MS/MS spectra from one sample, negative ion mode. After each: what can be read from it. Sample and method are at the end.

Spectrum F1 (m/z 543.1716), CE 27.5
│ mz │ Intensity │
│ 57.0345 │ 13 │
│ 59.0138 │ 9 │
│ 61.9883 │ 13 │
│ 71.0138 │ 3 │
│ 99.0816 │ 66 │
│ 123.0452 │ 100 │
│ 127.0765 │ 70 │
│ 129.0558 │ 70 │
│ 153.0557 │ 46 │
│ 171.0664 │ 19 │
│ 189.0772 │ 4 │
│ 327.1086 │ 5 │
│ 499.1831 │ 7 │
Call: The ion is C24H31O14-.
Annotated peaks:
- m/z 499.1831 C23H31O12- (CO2 lost)
- m/z 327.1086 C15H19O8-
- m/z 171.0664 C8H11O4-
- m/z 153.0557 C8H9O3-
- m/z 129.0558 C6H9O3-
- m/z 127.0765 C7H11O2-
- m/z 123.0452 C7H7O2-
- m/z 99.0816 C6H11O-
- m/z 59.0138 C2H3O2-
- m/z 57.0345 C3H5O-

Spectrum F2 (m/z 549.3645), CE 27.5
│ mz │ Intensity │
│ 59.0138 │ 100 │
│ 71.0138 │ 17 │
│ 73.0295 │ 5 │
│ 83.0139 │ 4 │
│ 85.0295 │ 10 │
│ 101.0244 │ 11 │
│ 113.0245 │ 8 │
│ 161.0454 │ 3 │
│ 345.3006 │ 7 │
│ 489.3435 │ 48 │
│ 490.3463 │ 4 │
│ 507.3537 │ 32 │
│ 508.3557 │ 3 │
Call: The ion is C28H53O10-.
Annotated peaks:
- m/z 489.3435 C26H49O8- (C2H4O2 lost)
- m/z 113.0245 C5H5O3-
- m/z 101.0244 C4H5O3-
- m/z 85.0295 C4H5O2-
- m/z 83.0139 C4H3O2-
- m/z 73.0295 C3H5O2-
- m/z 71.0138 C3H3O2-
- m/z 59.0138 C2H3O2-

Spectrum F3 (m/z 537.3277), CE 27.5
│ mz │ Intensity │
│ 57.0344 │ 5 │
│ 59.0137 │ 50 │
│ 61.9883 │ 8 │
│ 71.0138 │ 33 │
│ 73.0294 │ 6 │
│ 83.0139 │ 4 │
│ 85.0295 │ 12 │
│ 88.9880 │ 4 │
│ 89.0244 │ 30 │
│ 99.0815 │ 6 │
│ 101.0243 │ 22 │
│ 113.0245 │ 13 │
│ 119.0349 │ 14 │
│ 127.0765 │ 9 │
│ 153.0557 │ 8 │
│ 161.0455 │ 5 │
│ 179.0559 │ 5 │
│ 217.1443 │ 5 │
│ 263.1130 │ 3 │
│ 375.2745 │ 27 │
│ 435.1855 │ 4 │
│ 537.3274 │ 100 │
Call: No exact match. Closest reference: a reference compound, CCCCCCCCCCCCOC1OC(CO)C(OC2OC(CO)C(O)C(O)C2O)C(O)C1O ([M-H]- 509.2967), shifted by +28.0313 (+C2H4). Likely C26H50O11, observed as [M-H]-. Probably C2H4 more (chain two carbons longer, or two methyls); the site is not known. The scaffold is a hypothesis.
Annotated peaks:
- m/z 537.3274 C26H49O11- (precursor)
- m/z 179.0559 C6H11O6-
- m/z 161.0455 C6H9O5-
- m/z 119.0349 C4H7O4-
- m/z 113.0245 C5H5O3-
- m/z 101.0243 C4H5O3-
- m/z 89.0244 C3H5O3-
- m/z 85.0295 C4H5O2-
- m/z 83.0139 C4H3O2-
- m/z 73.0294 C3H5O2-
- m/z 71.0138 C3H3O2-
- m/z 59.0137 C2H3O2-
- m/z 57.0344 C3H5O-

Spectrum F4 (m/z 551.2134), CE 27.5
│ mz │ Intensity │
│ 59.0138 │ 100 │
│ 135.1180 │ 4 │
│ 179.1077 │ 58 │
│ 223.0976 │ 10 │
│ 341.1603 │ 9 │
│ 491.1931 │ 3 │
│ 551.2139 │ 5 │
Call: Likely formula C27H36O12 ([M-H]-, ion C27H35O12-).
Annotated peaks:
- m/z 551.2139 C27H35O12- (precursor)
- m/z 223.0976 C12H15O4-
- m/z 179.1077 C11H15O2-
- m/z 135.1180 C10H15-
- m/z 59.0138 C2H3O2-

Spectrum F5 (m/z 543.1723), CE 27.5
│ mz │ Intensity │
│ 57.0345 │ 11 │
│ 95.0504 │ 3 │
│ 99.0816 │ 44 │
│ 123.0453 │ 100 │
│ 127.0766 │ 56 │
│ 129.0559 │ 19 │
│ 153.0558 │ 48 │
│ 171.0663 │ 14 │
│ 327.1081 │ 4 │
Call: The ion is C24H31O14-.
Annotated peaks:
- m/z 171.0663 C8H11O4-
- m/z 153.0558 C8H9O3-
- m/z 129.0559 C6H9O3-
- m/z 127.0766 C7H11O2-
- m/z 123.0453 C7H7O2-
- m/z 99.0816 C6H11O-
- m/z 57.0345 C3H5O-

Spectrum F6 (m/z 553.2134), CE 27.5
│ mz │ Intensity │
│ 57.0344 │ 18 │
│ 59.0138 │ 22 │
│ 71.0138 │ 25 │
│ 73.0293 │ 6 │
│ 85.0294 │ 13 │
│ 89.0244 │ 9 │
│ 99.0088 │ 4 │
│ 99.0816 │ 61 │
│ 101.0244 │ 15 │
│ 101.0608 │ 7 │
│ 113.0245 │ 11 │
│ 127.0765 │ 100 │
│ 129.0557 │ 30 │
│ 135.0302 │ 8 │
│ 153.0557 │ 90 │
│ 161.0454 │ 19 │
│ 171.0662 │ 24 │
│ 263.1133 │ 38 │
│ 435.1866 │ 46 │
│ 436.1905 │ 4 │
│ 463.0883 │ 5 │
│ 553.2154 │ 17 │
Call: Likely formula C23H38O15 ([M-H]-, ion C23H37O15-).
Annotated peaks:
- m/z 553.2154 C23H37O15- (precursor)
- m/z 171.0662 C8H11O4-
- m/z 161.0454 C6H9O5-
- m/z 153.0557 C8H9O3-
- m/z 135.0302 C4H7O5-
- m/z 129.0557 C6H9O3-
- m/z 127.0765 C7H11O2-
- m/z 113.0245 C5H5O3-
- m/z 101.0608 C5H9O2-
- m/z 101.0244 C4H5O3-
- m/z 99.0816 C6H11O-
- m/z 89.0244 C3H5O3-
- m/z 85.0294 C4H5O2-
- m/z 73.0293 C3H5O2-
- m/z 71.0138 C3H3O2-
- m/z 59.0138 C2H3O2-
- m/z 57.0344 C3H5O-

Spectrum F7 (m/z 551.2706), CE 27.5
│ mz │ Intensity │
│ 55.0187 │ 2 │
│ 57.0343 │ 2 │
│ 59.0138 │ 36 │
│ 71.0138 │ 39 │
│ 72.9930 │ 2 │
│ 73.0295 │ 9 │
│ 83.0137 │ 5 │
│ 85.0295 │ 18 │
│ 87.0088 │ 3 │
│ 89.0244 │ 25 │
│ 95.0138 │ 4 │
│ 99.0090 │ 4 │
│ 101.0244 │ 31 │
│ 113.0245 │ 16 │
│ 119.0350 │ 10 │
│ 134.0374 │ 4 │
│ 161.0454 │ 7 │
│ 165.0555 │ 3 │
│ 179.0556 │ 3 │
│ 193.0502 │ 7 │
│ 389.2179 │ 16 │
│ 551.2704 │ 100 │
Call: Likely formula C25H44O13 ([M-H]-, ion C25H43O13-).
Annotated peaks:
- m/z 551.2704 C25H43O13- (precursor)
- m/z 165.0555 C9H9O3-
- m/z 161.0454 C6H9O5-
- m/z 134.0374 C8H6O2-•
- m/z 119.0350 C4H7O4-
- m/z 113.0245 C5H5O3-
- m/z 101.0244 C4H5O3-
- m/z 99.0090 C4H3O3-
- m/z 95.0138 C5H3O2-
- m/z 89.0244 C3H5O3-
- m/z 87.0088 C3H3O3-
- m/z 85.0295 C4H5O2-
- m/z 83.0137 C4H3O2-
- m/z 73.0295 C3H5O2-
- m/z 72.9930 C2HO3-
- m/z 71.0138 C3H3O2-
- m/z 59.0138 C2H3O2-
- m/z 57.0343 C3H5O-
- m/z 55.0187 C3H3O-

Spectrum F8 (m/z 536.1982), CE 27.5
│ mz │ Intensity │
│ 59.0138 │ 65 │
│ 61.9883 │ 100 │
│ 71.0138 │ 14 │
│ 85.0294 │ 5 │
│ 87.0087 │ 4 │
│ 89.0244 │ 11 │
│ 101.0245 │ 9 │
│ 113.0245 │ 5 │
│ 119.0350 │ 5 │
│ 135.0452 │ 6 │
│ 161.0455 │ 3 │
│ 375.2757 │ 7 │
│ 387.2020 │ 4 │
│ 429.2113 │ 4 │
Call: The ion is best explained as C22H34NO14-.
Annotated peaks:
- m/z 135.0452 C8H7O2-
- m/z 119.0350 C4H7O4-
- m/z 113.0245 C5H5O3-
- m/z 101.0245 C4H5O3-
- m/z 89.0244 C3H5O3-
- m/z 85.0294 C4H5O2-
- m/z 71.0138 C3H3O2-
- m/z 59.0138 C2H3O2-

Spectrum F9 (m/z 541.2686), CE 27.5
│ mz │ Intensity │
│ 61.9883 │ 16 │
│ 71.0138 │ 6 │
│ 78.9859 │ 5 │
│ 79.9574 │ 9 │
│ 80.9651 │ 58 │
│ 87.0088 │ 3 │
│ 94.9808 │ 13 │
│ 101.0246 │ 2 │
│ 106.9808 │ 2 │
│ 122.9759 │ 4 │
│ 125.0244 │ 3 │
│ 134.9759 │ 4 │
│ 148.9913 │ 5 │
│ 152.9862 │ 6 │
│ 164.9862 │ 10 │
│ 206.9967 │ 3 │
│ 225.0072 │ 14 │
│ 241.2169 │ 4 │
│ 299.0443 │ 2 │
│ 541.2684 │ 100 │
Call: The ion is C24H45O11S-. Likely class: Glycerolipids.
Annotated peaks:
- m/z 541.2684 C24H45O11S- (precursor)
- m/z 225.0072 C6H9O7S-
- m/z 206.9967 C6H7O6S-
- m/z 164.9862 C4H5O5S-
- m/z 152.9862 C3H5O5S-
- m/z 148.9913 C4H5O4S-
- m/z 134.9759 C3H3O4S-
- m/z 125.0244 C6H5O3-
- m/z 122.9759 C2H3O4S-
- m/z 106.9808 C2H3O3S-
- m/z 101.0246 C4H5O3-
- m/z 94.9808 CH3O3S-
- m/z 87.0088 C3H3O3-
- m/z 80.9651 HO3S-
- m/z 78.9859 CH3O2S-
- m/z 71.0138 C3H3O2-

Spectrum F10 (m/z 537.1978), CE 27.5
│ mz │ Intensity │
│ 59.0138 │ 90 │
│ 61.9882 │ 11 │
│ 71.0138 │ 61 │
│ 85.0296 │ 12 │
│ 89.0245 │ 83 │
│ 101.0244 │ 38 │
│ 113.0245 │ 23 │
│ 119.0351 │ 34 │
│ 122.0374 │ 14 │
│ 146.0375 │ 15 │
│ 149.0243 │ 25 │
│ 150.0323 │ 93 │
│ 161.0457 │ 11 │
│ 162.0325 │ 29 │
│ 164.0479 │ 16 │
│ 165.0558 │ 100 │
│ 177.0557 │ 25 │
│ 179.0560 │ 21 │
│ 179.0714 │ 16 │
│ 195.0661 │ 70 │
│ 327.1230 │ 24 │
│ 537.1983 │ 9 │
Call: The ion is C26H33O12-.
Annotated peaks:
- m/z 537.1983 C26H33O12- (precursor)
- m/z 195.0661 C10H11O4-
- m/z 179.0714 C10H11O3-
- m/z 179.0560 C6H11O6-
- m/z 177.0557 C10H9O3-
- m/z 165.0558 C9H9O3-
- m/z 164.0479 C9H8O3-•
- m/z 162.0325 C9H6O3-•
- m/z 161.0457 C6H9O5-
- m/z 150.0323 C8H6O3-•
- m/z 149.0243 C8H5O3-
- m/z 146.0375 C9H6O2-•
- m/z 122.0374 C7H6O2-•
- m/z 119.0351 C4H7O4-
- m/z 113.0245 C5H5O3-
- m/z 101.0244 C4H5O3-
- m/z 89.0245 C3H5O3-
- m/z 85.0296 C4H5O2-
- m/z 71.0138 C3H3O2-
- m/z 59.0138 C2H3O2-

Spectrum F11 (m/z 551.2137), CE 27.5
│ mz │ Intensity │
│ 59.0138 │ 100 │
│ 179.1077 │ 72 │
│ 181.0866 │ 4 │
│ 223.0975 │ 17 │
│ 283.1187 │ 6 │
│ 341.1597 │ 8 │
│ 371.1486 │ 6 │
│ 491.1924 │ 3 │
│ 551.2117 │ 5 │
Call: Likely formula C27H36O12 ([M-H]-, ion C27H35O12-).
Annotated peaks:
- m/z 551.2117 C27H35O12- (precursor)
- m/z 283.1187 C14H19O6-
- m/z 223.0975 C12H15O4-
- m/z 179.1077 C11H15O2-
- m/z 59.0138 C2H3O2-

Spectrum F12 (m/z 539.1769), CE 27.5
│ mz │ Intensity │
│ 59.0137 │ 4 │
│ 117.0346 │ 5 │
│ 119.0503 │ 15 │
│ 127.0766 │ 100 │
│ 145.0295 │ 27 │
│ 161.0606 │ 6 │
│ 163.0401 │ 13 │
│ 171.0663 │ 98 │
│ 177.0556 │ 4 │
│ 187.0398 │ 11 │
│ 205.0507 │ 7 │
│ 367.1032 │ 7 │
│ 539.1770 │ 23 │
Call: Likely formula C25H32O13 ([M-H]-, ion C25H31O13-).
Annotated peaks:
- m/z 539.1770 C25H31O13- (precursor)
- m/z 205.0507 C11H9O4-
- m/z 187.0398 C11H7O3-
- m/z 171.0663 C8H11O4-
- m/z 163.0401 C9H7O3-
- m/z 161.0606 C10H9O2-
- m/z 145.0295 C9H5O2-
- m/z 127.0766 C7H11O2-
- m/z 119.0503 C8H7O-
- m/z 117.0346 C8H5O-
- m/z 59.0137 C2H3O2-

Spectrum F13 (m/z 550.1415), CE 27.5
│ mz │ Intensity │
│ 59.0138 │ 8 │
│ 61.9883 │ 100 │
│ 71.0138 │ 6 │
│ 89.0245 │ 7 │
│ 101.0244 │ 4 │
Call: The ion is best explained as C21H28NO16-.
Annotated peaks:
- m/z 89.0245 C3H5O3-
- m/z 71.0138 C3H3O2-
- m/z 59.0138 C2H3O2-

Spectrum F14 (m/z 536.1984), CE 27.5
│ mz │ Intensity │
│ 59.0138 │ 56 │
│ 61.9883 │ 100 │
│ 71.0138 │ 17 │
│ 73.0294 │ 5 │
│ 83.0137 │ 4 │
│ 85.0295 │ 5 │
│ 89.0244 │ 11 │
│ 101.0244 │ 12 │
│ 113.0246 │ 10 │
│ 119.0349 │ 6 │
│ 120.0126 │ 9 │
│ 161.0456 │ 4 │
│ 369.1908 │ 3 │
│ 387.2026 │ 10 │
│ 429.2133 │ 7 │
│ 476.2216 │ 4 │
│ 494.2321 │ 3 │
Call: The ion is best explained as C22H34NO14-.
Annotated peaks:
- m/z 429.2133 C21H33O9- (CHNO5 lost)
- m/z 387.2026 C19H31O8- (C3H3NO6 lost)
- m/z 119.0349 C4H7O4-
- m/z 113.0246 C5H5O3-
- m/z 101.0244 C4H5O3-
- m/z 89.0244 C3H5O3-
- m/z 85.0295 C4H5O2-
- m/z 73.0294 C3H5O2-
- m/z 71.0138 C3H3O2-
- m/z 59.0138 C2H3O2-

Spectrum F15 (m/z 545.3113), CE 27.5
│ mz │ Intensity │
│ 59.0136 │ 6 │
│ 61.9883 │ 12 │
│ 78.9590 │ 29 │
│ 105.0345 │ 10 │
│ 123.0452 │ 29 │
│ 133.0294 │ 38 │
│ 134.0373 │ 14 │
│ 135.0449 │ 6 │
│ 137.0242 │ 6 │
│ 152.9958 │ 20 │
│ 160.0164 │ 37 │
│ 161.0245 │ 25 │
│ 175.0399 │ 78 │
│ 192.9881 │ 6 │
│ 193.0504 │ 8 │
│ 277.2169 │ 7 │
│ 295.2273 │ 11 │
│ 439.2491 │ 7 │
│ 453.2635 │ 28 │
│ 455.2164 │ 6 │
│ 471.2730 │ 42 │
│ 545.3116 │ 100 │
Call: The ion is C31H45O8-.
Annotated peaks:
- m/z 545.3116 C31H45O8- (precursor)
- m/z 439.2491 C27H35O5- (C4H10O3 lost)
- m/z 193.0504 C10H9O4-
- m/z 175.0399 C10H7O3-
- m/z 161.0245 C9H5O3-
- m/z 137.0242 C7H5O3-
- m/z 135.0449 C8H7O2-
- m/z 134.0373 C8H6O2-•
- m/z 133.0294 C8H5O2-
- m/z 123.0452 C7H7O2-
- m/z 105.0345 C7H5O-
- m/z 59.0136 C2H3O2-

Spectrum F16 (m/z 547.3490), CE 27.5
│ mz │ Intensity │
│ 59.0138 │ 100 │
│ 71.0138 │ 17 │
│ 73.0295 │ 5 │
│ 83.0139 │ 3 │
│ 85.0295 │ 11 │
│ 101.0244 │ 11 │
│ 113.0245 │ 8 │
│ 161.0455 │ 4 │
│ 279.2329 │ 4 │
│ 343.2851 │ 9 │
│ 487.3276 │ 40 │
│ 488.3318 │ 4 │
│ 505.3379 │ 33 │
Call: The ion is C28H51O10-.
Annotated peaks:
- m/z 113.0245 C5H5O3-
- m/z 101.0244 C4H5O3-
- m/z 85.0295 C4H5O2-
- m/z 73.0295 C3H5O2-
- m/z 71.0138 C3H3O2-
- m/z 59.0138 C2H3O2-

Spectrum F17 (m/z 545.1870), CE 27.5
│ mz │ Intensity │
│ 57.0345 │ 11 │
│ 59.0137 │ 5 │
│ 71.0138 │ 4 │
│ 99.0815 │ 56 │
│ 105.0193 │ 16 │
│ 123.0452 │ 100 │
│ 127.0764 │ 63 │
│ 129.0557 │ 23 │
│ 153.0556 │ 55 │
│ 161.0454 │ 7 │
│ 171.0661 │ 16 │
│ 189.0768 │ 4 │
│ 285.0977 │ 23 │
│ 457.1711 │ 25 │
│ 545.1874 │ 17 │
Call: Likely formula C24H34O14 ([M-H]-, ion C24H33O14-).
Annotated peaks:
- m/z 545.1874 C24H33O14- (precursor)
- m/z 171.0661 C8H11O4-
- m/z 161.0454 C6H9O5-
- m/z 153.0556 C8H9O3-
- m/z 129.0557 C6H9O3-
- m/z 127.0764 C7H11O2-
- m/z 123.0452 C7H7O2-
- m/z 105.0193 C3H5O4-
- m/z 99.0815 C6H11O-
- m/z 59.0137 C2H3O2-
- m/z 57.0345 C3H5O-

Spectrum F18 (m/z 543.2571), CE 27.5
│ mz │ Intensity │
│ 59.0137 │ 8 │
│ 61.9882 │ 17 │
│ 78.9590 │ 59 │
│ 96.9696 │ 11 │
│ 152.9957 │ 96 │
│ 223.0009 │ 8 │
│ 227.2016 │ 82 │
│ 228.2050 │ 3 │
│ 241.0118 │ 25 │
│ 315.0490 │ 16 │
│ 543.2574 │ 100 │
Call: Fragments are those of a lysophosphatidylinositol. Mass fits LPI 14:0, C23H45O12P, as [M-H]-.
Annotated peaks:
- m/z 543.2574 C23H44O12P- (precursor)
- m/z 315.0490 C9H16O10P-
- m/z 241.0118 C6H10O8P-
- m/z 227.2016 C14H27O2-
- m/z 152.9957 C3H6O5P-
- m/z 96.9696 H2O4P-
- m/z 78.9590 O3P-
- m/z 59.0137 C2H3O2-

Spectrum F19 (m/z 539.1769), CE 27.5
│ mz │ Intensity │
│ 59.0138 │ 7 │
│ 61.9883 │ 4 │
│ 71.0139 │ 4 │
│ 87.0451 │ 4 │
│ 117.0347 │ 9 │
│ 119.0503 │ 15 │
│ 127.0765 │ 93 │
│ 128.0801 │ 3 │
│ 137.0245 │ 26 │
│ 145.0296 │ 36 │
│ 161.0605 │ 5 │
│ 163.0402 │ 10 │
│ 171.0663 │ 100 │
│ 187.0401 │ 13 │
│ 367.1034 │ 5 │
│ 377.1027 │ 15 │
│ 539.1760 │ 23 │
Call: Likely formula C25H32O13 ([M-H]-, ion C25H31O13-).
Annotated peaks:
- m/z 539.1760 C25H31O13- (precursor)
- m/z 187.0401 C11H7O3-
- m/z 171.0663 C8H11O4-
- m/z 163.0402 C9H7O3-
- m/z 161.0605 C10H9O2-
- m/z 145.0296 C9H5O2-
- m/z 137.0245 C7H5O3-
- m/z 127.0765 C7H11O2-
- m/z 119.0503 C8H7O-
- m/z 117.0347 C8H5O-
- m/z 87.0451 C4H7O2-
- m/z 71.0139 C3H3O2-
- m/z 59.0138 C2H3O2-

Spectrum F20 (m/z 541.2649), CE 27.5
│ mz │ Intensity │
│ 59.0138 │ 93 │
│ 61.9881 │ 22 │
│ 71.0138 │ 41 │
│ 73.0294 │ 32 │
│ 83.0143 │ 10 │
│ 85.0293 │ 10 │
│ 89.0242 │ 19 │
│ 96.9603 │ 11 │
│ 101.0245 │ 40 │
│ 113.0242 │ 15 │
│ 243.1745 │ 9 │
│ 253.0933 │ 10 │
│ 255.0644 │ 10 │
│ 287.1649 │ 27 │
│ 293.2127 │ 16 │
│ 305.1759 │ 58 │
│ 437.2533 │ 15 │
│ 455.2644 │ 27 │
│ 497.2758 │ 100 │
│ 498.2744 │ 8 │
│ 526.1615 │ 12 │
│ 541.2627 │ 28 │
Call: The ion is C27H41O11-.
Annotated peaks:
- m/z 541.2627 C27H41O11- (precursor)
- m/z 497.2758 C26H41O9- (CO2 lost)
- m/z 305.1759 C18H25O4-
- m/z 293.2127 C18H29O3-
- m/z 253.0933 C9H17O8-
- m/z 113.0242 C5H5O3-
- m/z 101.0245 C4H5O3-
- m/z 89.0242 C3H5O3-
- m/z 85.0293 C4H5O2-
- m/z 83.0143 C4H3O2-
- m/z 73.0294 C3H5O2-
- m/z 71.0138 C3H3O2-
- m/z 59.0138 C2H3O2-

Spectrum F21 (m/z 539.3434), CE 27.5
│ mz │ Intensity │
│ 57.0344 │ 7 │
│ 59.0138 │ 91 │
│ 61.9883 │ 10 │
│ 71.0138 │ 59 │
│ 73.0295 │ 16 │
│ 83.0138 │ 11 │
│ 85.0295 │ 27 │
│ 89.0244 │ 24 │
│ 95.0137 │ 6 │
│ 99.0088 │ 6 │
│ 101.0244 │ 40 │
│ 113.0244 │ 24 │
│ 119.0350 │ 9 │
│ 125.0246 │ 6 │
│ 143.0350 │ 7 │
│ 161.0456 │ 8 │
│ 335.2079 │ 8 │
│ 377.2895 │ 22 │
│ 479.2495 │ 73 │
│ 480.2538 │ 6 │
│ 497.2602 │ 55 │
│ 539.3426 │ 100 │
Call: The ion is C26H51O11-. Likely class: Fatty Acyls.
Annotated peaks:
- m/z 539.3426 C26H51O11- (precursor)
- m/z 335.2079 C16H31O7-
- m/z 161.0456 C6H9O5-
- m/z 143.0350 C6H7O4-
- m/z 125.0246 C6H5O3-
- m/z 119.0350 C4H7O4-
- m/z 113.0244 C5H5O3-
- m/z 101.0244 C4H5O3-
- m/z 99.0088 C4H3O3-
- m/z 95.0137 C5H3O2-
- m/z 89.0244 C3H5O3-
- m/z 85.0295 C4H5O2-
- m/z 83.0138 C4H3O2-
- m/z 73.0295 C3H5O2-
- m/z 71.0138 C3H3O2-
- m/z 59.0138 C2H3O2-
- m/z 57.0344 C3H5O-

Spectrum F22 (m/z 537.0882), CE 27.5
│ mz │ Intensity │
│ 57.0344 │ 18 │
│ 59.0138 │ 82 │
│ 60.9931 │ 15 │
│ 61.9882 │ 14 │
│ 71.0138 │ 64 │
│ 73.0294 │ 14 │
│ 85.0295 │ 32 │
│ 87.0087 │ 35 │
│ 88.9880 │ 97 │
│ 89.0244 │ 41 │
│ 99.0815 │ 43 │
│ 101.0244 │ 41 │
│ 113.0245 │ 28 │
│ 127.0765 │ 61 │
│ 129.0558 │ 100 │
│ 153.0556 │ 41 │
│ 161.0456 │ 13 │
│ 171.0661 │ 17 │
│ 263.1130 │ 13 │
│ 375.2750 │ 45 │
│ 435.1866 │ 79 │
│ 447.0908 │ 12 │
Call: Ion formula probably C23H21O15-.
Annotated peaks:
- m/z 171.0661 C8H11O4-
- m/z 161.0456 C6H9O5-
- m/z 153.0556 C8H9O3-
- m/z 129.0558 C6H9O3-
- m/z 127.0765 C7H11O2-
- m/z 113.0245 C5H5O3-
- m/z 101.0244 C4H5O3-
- m/z 99.0815 C6H11O-
- m/z 89.0244 C3H5O3-
- m/z 88.9880 C2HO4-
- m/z 87.0087 C3H3O3-
- m/z 85.0295 C4H5O2-
- m/z 73.0294 C3H5O2-
- m/z 71.0138 C3H3O2-
- m/z 60.9931 CHO3-
- m/z 59.0138 C2H3O2-
- m/z 57.0344 C3H5O-

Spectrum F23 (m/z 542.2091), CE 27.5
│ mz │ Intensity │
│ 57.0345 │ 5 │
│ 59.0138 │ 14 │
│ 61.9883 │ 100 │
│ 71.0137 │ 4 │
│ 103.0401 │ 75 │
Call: Level 4: C21H36NO15-.
Annotated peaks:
- m/z 103.0401 C4H7O3-
- m/z 59.0138 C2H3O2-
- m/z 57.0345 C3H5O-

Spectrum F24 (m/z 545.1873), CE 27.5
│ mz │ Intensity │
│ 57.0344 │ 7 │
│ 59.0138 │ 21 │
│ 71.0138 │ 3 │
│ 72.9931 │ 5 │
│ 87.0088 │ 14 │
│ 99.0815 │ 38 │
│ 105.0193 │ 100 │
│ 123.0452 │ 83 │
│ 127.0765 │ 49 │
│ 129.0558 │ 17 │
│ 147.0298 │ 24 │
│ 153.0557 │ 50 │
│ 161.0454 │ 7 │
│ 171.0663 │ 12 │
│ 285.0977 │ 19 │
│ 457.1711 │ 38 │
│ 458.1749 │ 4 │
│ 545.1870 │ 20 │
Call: Likely formula C24H34O14 ([M-H]-, ion C24H33O14-).
Annotated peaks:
- m/z 545.1870 C24H33O14- (precursor)
- m/z 171.0663 C8H11O4-
- m/z 161.0454 C6H9O5-
- m/z 153.0557 C8H9O3-
- m/z 147.0298 C5H7O5-
- m/z 129.0558 C6H9O3-
- m/z 127.0765 C7H11O2-
- m/z 123.0452 C7H7O2-
- m/z 105.0193 C3H5O4-
- m/z 99.0815 C6H11O-
- m/z 87.0088 C3H3O3-
- m/z 72.9931 C2HO3-
- m/z 59.0138 C2H3O2-
- m/z 57.0344 C3H5O-

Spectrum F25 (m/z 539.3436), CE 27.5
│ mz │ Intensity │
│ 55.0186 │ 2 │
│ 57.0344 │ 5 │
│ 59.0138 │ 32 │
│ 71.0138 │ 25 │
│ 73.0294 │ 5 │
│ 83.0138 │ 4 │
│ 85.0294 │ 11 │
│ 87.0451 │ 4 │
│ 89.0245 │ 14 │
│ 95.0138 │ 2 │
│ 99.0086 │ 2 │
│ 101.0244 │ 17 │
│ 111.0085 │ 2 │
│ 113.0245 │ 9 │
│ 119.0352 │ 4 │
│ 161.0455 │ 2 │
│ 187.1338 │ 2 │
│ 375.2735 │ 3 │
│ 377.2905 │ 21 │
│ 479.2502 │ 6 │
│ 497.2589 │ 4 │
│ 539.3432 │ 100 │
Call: Likely formula C26H52O11 ([M-H]-, ion C26H51O11-). Likely class: Fatty Acyls.
Annotated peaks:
- m/z 539.3432 C26H51O11- (precursor)
- m/z 187.1338 C10H19O3-
- m/z 161.0455 C6H9O5-
- m/z 119.0352 C4H7O4-
- m/z 113.0245 C5H5O3-
- m/z 111.0085 C5H3O3-
- m/z 101.0244 C4H5O3-
- m/z 99.0086 C4H3O3-
- m/z 95.0138 C5H3O2-
- m/z 89.0245 C3H5O3-
- m/z 87.0451 C4H7O2-
- m/z 85.0294 C4H5O2-
- m/z 83.0138 C4H3O2-
- m/z 73.0294 C3H5O2-
- m/z 71.0138 C3H3O2-
- m/z 59.0138 C2H3O2-
- m/z 57.0344 C3H5O-
- m/z 55.0186 C3H3O-

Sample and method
Study organism: Bletilla striata
MS platform: Q Exactive
Project: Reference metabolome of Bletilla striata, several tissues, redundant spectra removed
